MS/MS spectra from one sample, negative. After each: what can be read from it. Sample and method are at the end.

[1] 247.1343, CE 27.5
215.108 <100> <C14H15O2- loss of CH4O>
159.045 <42> <C10H7O2- loss of C5H12O>
247.134 <33> <precursor>
185.060 <29> <C12H9O2- loss of C3H10O>
199.076 <14> <C13H11O2- loss of C2H8O>
216.111 <9>
217.123 <7> <C14H17O2- loss of CH2O>
186.067 <6>
200.084 <5>
186.956 <5>
Annotation: The ion is C15H19O3-.

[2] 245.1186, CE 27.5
245.119 <100> <precursor>
159.045 <37> <C10H7O2- loss of C5H10O>
173.060 <30> <C11H9O2- loss of C4H8O>
217.123 <30> <C14H17O2- loss of CO>
201.092 <16> <C13H13O2- loss of C2H4O>
161.060 <15> <C10H9O2- loss of C5H8O>
147.045 <14> <C9H7O2- loss of C6H10O>
187.076 <11> <C12H11O2- loss of C3H6O>
176.084 <6> <C11H12O2-•>
216.115 <6> <C14H16O2-•>
97.065 <5>
175.040 <5> <C10H7O3- loss of C5H10>
146.037 <4> <C9H6O2-•>
163.076 <4> <C10H11O2- loss of C5H6O>
174.066 <4>
188.084 <4>
215.108 <4> <C14H15O2- loss of CH2O>
216.081 <4>
Annotation: The ion is C15H17O3-.

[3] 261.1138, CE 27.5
261.114 <100> <precursor>
203.071 <81> <C12H11O3- loss of C3H6O>
188.048 <63> <C11H8O3-•>
146.037 <43> <C9H6O2-•>
149.060 <42> <C9H9O2->
163.040 <28> <C9H7O3- loss of C6H10O>
159.045 <27> <C10H7O2->
187.040 <27> <C11H7O3- loss of C4H10O>
175.076 <19> <C11H11O2- loss of C4H6O2>
185.061 <16> <C12H9O2- loss of C3H8O2>
161.060 <14> <C10H9O2->
147.045 <10> <C9H7O2->
190.063 <9> <C11H10O3-•>
191.071 <8> <C11H11O3- loss of C4H6O>
189.055 <8>
173.061 <7> <C11H9O2- loss of C4H8O2>
175.040 <7> <C10H7O3- loss of C5H10O>
220.074 <6>
Annotation: The ion is C15H17O4-.

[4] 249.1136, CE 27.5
249.114 <100> <precursor>
191.108 <22> <C12H15O2- loss of C2H2O2>
59.013 <11>
163.040 <6> <C9H7O3- loss of C5H10O>
121.029 <4> <C7H5O2->
135.045 <4> <C8H7O2->
175.076 <4> <C11H11O2- loss of C3H6O2>
149.060 <3> <C9H9O2->
176.084 <3> <C11H12O2-•>
61.987 <3>
190.099 <3>
177.091 <3>
175.040 <2> <C10H7O3- loss of C4H10O>
231.103 <2> <C14H15O3- loss of H2O>
161.060 <2> <C10H9O2- loss of C4H8O2>
201.055 <2>
205.087 <2> <C12H13O3- loss of C2H4O>
204.078 <2>
Annotation: The ion is C14H17O4-.

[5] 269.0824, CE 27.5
254.059 <100> <C15H10O4-•>
239.035 <94>
269.082 <67> <precursor>
211.040 <63> <C13H7O3- loss of C3H6O>
255.062 <7>
240.038 <6>
117.034 <4>
Annotation: Ion C16H13O4-, likely [M-H]- of C16H14O4; structure open.

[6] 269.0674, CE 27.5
269.067 <100> <precursor>
209.045 <47> <C10H9O5- loss of C2H4O2>
148.052 <33> <C9H8O2-•>
207.066 <28> <C11H11O4- loss of CH2O3>
179.071 <20> <C10H11O3- loss of C2H2O4>
137.060 <16> <C8H9O2->
192.042 <9> <C10H8O4-•>
87.008 <7>
225.078 <5> <C11H13O5- loss of CO2>
149.024 <4> <C8H5O3->
164.048 <4>
122.036 <4>
136.016 <4>
136.052 <3>
210.049 <3>
151.040 <2> <C8H7O3->
59.013 <2>
131.050 <2> <C9H7O->
Annotation: The ion is C12H13O7-.

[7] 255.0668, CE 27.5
255.067 <100> <precursor>
240.043 <87> <C14H8O4-•>
196.053 <11> <C13H8O2-•>
212.048 <8>
241.047 <7>
211.040 <5> <C13H7O3- loss of C2H4O>
195.045 <4> <C13H7O2- loss of C2H4O2>
Annotation: Ion C15H11O4-, likely [M-H]- of C15H12O4; structure open.

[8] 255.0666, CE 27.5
255.067 <100> <precursor>
240.043 <89> <C14H8O4-•>
212.048 <9>
241.046 <8>
196.053 <8>
Annotation: Ion C15H11O4-, likely [M-H]- of C15H12O4; structure open.

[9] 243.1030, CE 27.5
243.103 <100> <precursor>
202.063 <60> <C12H10O3-•>
215.108 <26> <C14H15O2- loss of CO>
173.024 <21>
185.061 <21> <C12H9O2- loss of C3H6O>
186.068 <17> <C12H10O2-•>
214.063 <16> <C13H10O3-•>
187.040 <15> <C11H7O3- loss of C4H8>
199.076 <12> <C13H11O2- loss of C2H4O>
200.083 <11>
145.029 <10> <C9H5O2- loss of C6H10O>
174.068 <9> <C11H10O2-•>
213.092 <9> <C14H13O2- loss of CH2O>
173.060 <9>
213.055 <9> <C13H9O3- loss of C2H6>
199.113 <8> <C14H15O- loss of CO2>
159.044 <8>
195.045 <8> <C13H7O2- loss of C2H8O>
Annotation: The ion is C15H15O3-.

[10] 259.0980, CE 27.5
215.108 <100> <C14H15O2- loss of CO2>
259.098 <40> <precursor>
174.068 <16> <C11H10O2-•>
197.097 <8> <C14H13O- loss of CH2O3>
216.111 <7>
199.076 <5> <C13H11O2- loss of C2H4O2>
Annotation: Ion C15H15O4-, likely [M-H]- of C15H16O4; structure open.

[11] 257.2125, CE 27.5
257.213 <100> <precursor>
211.207 <68> <C14H27O- loss of CH2O2>
212.210 <5>
209.191 <4> <C14H25O- loss of CH4O2>
Annotation: The ion is C15H29O3-.

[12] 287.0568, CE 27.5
125.024 <100> <C6H5O3->
259.061 <79> <C14H11O5- loss of CO>
287.057 <69> <precursor>
177.055 <16>
151.003 <15>
57.033 <14>
243.067 <11> <C14H11O4- loss of CO2>
83.013 <10>
201.056 <10> <C12H9O3- loss of C3H2O3>
152.011 <9>
65.002 <8>
215.071 <7> <C13H11O3- loss of C2O3>
107.013 <6>
173.061 <6> <C11H9O2->
178.998 <6>
260.065 <5>
63.023 <5>
81.033 <4>
Annotation: Level 2: Dihydrokaempferol | C15H12O6 | [M-H]- | C1(=O)c2c(O)cc(O)cc2OC(c2ccc(O)cc2)C1O Alternative with the same formula: Maesopsin (O=C1c2c(O)cc(O)cc2OC1(O)Cc1ccc(O)cc1).

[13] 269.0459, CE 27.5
269.046 <100> <precursor>
241.051 <16> <C14H9O4- loss of CO>
213.056 <11> <C13H9O3- loss of C2O2>
123.008 <10>
95.013 <10>
133.029 <7>
226.027 <7>
145.029 <7> <C9H5O2->
185.060 <6> <C12H9O2- loss of C3O3>
197.061 <6> <C13H9O2- loss of C2O3>
225.056 <5> <C14H9O3- loss of CO2>
254.022 <4>
171.044 <4> <C11H7O2- loss of C4H2O3>
169.065 <4> <C12H9O- loss of C3O4>
199.040 <3> <C12H7O3- loss of C3H2O2>
117.034 <3>
198.032 <3>
211.040 <3> <C13H7O3- loss of C2H2O2>
Annotation: The ion is C15H9O5-.

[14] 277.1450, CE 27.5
245.119 <100> <C15H17O3- loss of CH4O>
216.079 <53> <C13H12O3-•>
277.145 <45> <precursor>
173.060 <30> <C11H9O2->
204.079 <22> <C12H12O3-•>
159.045 <21> <C10H7O2->
189.055 <15> <C11H9O3- loss of C5H12O>
147.044 <14> <C9H7O2->
187.076 <11> <C12H11O2- loss of C4H10O2>
201.055 <8>
189.092 <7> <C12H13O2- loss of C4H8O2>
246.122 <7>
161.061 <5> <C10H9O2->
135.044 <5> <C8H7O2->
175.076 <5>
97.065 <5>
172.052 <4>
175.039 <4>
Annotation: Ion C16H21O4-, likely [M-H]- of C16H22O4; structure open.

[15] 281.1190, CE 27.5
281.119 <100> <precursor>
164.047 <97> <C9H8O3-•>
149.024 <27> <C8H5O3->
163.040 <8> <C9H7O3->
165.051 <4>
Annotation: The ion is C18H17O3-.

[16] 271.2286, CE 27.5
271.228 <100> <precursor>
225.222 <53> <C15H29O- loss of CH2O2>
226.226 <3>
223.206 <3> <C15H27O- loss of CH4O2>
Annotation: The ion is C16H31O3-.

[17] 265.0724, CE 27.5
221.082 <100> <C12H13O4- loss of CO2>
188.048 <85> <C11H8O3-•>
178.063 <50> <C10H10O3-•>
147.045 <32> <C9H7O2->
206.059 <31> <C11H10O4-•>
193.087 <25> <C11H13O3- loss of C2O3>
148.052 <22> <C9H8O2-•>
175.040 <22> <C10H7O3- loss of C3H6O3>
159.044 <20> <C10H7O2->
59.013 <19>
174.031 <18>
163.039 <15> <C9H7O3->
203.071 <15> <C12H11O3- loss of CH2O3>
160.052 <14>
187.041 <14> <C11H7O3- loss of C2H6O3>
132.030 <11>
189.055 <11>
149.060 <10>
Annotation: Ion C13H13O6-, likely [M-H]- of C13H14O6; structure open.

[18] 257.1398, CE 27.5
257.140 <100> <precursor>
155.107 <99> <C9H15O2->
213.150 <63> <C12H21O3- loss of CO2>
139.076 <32> <C8H11O2->
57.033 <25>
195.139 <20> <C12H19O2- loss of CH2O3>
153.092 <19> <C9H13O2->
98.036 <12>
137.096 <9>
124.052 <9>
138.068 <6>
83.049 <6>
156.110 <5>
199.097 <5> <C10H15O4- loss of C3H6O>
123.081 <5> <C8H11O->
214.153 <5>
101.024 <4> <C4H5O3->
Annotation: Ion C13H21O5-, likely [M-H]- of C13H22O5; structure open.

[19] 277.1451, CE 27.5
245.119 <100> <C15H17O3- loss of CH4O>
277.145 <57> <precursor>
216.079 <53> <C13H12O3-•>
173.060 <34> <C11H9O2->
204.079 <29> <C12H12O3-•>
159.045 <19> <C10H7O2->
189.055 <16> <C11H9O3- loss of C5H12O>
147.045 <14> <C9H7O2->
227.108 <13> <C15H15O2- loss of CH6O2>
187.076 <9> <C12H11O2- loss of C4H10O2>
189.092 <7> <C12H13O2- loss of C4H8O2>
201.056 <6>
246.123 <6>
175.040 <5> <C10H7O3->
135.045 <5> <C8H7O2->
161.061 <5> <C10H9O2->
175.076 <5> <C11H11O2->
172.053 <4>
Annotation: Ion C16H21O4-, likely [M-H]- of C16H22O4; structure open.

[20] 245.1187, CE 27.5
217.123 <100> <C14H17O2- loss of CO>
245.119 <58> <precursor>
162.068 <46> <C10H10O2-•>
218.127 <11>
188.084 <9>
Annotation: The ion is C15H17O3-.

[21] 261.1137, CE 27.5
149.060 <100> <C9H9O2->
261.114 <42> <precursor>
175.040 <18> <C10H7O3- loss of C5H10O>
189.056 <15> <C11H9O3- loss of C4H8O>
214.064 <14> <C13H10O3-•>
185.060 <11> <C12H9O2- loss of C3H8O2>
189.092 <11> <C12H13O2- loss of C3H4O2>
243.103 <11> <C15H15O3- loss of H2O>
186.068 <11> <C12H10O2-•>
159.044 <10> <C10H7O2->
217.087 <9> <C13H13O3- loss of C2H4O>
161.024 <7> <C9H5O3->
176.047 <7>
215.107 <5> <C14H15O2- loss of CH2O2>
199.076 <5> <C13H11O2- loss of C2H6O2>
199.040 <5> <C12H7O3- loss of C3H10O>
174.032 <5>
150.064 <4>
Annotation: The ion is C15H17O4-.

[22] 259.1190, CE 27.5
215.129 <100> <C11H19O4- loss of CO2>
215.108 <11>
171.102 <11> <C9H15O3- loss of C3H4O3>
197.118 <10> <C11H17O3- loss of CH2O3>
259.120 <7> <precursor>
185.061 <6>
216.132 <6>
159.044 <5> <C10H7O2->
59.013 <5>
213.113 <5> <C11H17O4- loss of CH2O2>
Annotation: Ion C12H19O6-, likely [M-H]- of C12H20O6; structure open.

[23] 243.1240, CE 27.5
243.124 <100> <precursor>
225.113 <80> <C12H17O4- loss of H2O>
207.103 <42> <C12H15O3- loss of 2 H2O>
181.123 <23> <C11H17O2- loss of CH2O3>
99.008 <22>
199.134 <20> <C11H19O3- loss of CO2>
163.112 <10> <C11H15O- loss of CH4O4>
226.117 <7>
125.096 <6> <C8H13O->
97.028 <5>
71.049 <4>
Annotation: [M-H]- of 4-Oxododecanedioic acid (C12H20O5); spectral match. C(CCCCC(=O)O)CCC(=O)CCC(=O)O.

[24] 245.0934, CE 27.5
245.093 <100> <precursor>
74.024 <100>
203.082 <97> <C11H11N2O2- loss of C2H2O>
116.050 <37>
98.024 <30>
116.035 <30> <C4H6NO3->
58.029 <26>
70.029 <19>
201.103 <10> <C12H13N2O- loss of CO2>
204.086 <8>
142.066 <7> <C10H8N->
130.066 <7> <C9H8N->
159.093 <7> <C10H11N2- loss of C3H2O3>
59.013 <6>
72.008 <5>
Annotation: C13H14N2O3, seen as [M-H]-. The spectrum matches N-Acetyltryptophan, CC(=O)NC(Cc1c[nH]c2ccccc12)C(=O)O (MSI level 2). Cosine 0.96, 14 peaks.

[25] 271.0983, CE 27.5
271.098 <100> <precursor>
255.067 <55> <C15H11O4- loss of CH4>
119.049 <35> <C8H7O->
151.003 <33>
240.043 <32>
107.013 <11>
256.073 <11>
241.050 <9>
213.055 <9> <C13H9O3- loss of C3H6O>
65.002 <7>
197.060 <6> <C13H9O2- loss of C3H6O2>
59.013 <5>
83.013 <5>
93.034 <4>
125.024 <4> <C6H5O3->
63.023 <4>
109.029 <4> <C6H5O2->
177.019 <4> <C9H5O4- loss of C7H10>
Annotation: The ion is C16H15O4-.

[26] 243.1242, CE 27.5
243.124 <100> <precursor>
225.113 <43> <C12H17O4- loss of H2O>
207.103 <22> <C12H15O3- loss of 2 H2O>
199.134 <16> <C11H19O3- loss of CO2>
181.123 <12> <C11H17O2- loss of CH2O3>
99.008 <11>
125.097 <4> <C8H13O->
226.117 <4>
163.112 <3>
97.028 <2>
71.049 <2>
59.013 <2>
Annotation: Neutral formula C12H20O5 ([M-H]-); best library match 4-Oxododecanedioic acid, SMILES O=C(O)CCCCCCCC(=O)CCC(=O)O. Shorthand FA 12:2;O3.

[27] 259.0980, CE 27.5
187.040 <100> <C11H7O3- loss of C4H8O>
259.098 <97> <precursor>
188.047 <86> <C11H8O3-•>
161.060 <62> <C10H9O2- loss of C5H6O2>
146.037 <57> <C9H6O2-•>
203.071 <47> <C12H11O3- loss of C3H4O>
159.045 <34> <C10H7O2->
185.061 <29> <C12H9O2- loss of C3H6O2>
73.028 <13>
241.087 <12> <C15H13O3- loss of H2O>
218.058 <8>
109.029 <8>
83.049 <8>
71.049 <8>
175.076 <7> <C11H11O2- loss of C4H4O2>
189.053 <7>
184.052 <6>
173.060 <5> <C11H9O2- loss of C4H6O2>
Annotation: The ion is C15H15O4-.

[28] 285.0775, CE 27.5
255.030 <100>
270.054 <94> <C15H10O5-•>
285.077 <79> <precursor>
227.035 <46> <C13H7O4- loss of C3H6O>
121.029 <28>
271.058 <6>
256.034 <5>
59.013 <5>
183.045 <5> <C12H7O2->
Annotation: Level 3: related to the [M-H]- ion of Jaranol, COc1cc(O)c2c(=O)c(OC)c(-c3ccc(O)cc3)oc2c1, with -CO (-27.9949 Da). That gives C16H14O5 ([M-H]-). Treat the relationship as a lead only. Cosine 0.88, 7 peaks.

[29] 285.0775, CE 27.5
255.030 <100>
227.035 <44> <C13H7O4- loss of C3H6O>
270.054 <41> <C15H10O5-•>
285.078 <38> <precursor>
256.034 <7>
Annotation: Ion C16H13O5-, likely [M-H]- of C16H14O5; structure open.

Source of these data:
Study organism: Lespedeza thunbergii subsp. Formosa
Mass spectrometer: Q Exactive
Title: Reference metabolome of Lespedeza thunbergii subsp. Formosa, several tissues, redundant spectra removed
